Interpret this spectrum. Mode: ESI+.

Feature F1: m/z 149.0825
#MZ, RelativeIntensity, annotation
67.0295, 100, C3H3N2+ loss of C4H6N2
108.0687, 11, C6H8N2+•
122.0715, 9, C6H8N3+ loss of HCN
149.0825, 13, C7H9N4+ precursor
Assignment: Ion C7H9N4+, likely [M+H]+ of C7H8N4; structure open. It comes off at 9.5 min.
Chance of each structure for C7H8N4 [M+H]+: (2,6-dimethylpyrimidin-4-yl)cyanamide, Cc1cc(NC#N)nc(C)n1, p=44% | Cc1nc(C)nc(CC#N)n1 (in silico), p=6% | 5,7-dimethyl-[1,2,4]triazolo[1,5-a]pyrimidine, Cc1cc(C)n2ncnc2n1, p=4% | something else, p=46%

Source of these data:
Organism or sample type: Homo sapiens
Acquired on: Q Exactive
Method: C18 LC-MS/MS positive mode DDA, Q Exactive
Material: tooth crown (enamel and dentin)
Treatment: no bleaching (control)
Dataset: phase 3 300 human teeth samples
Accession: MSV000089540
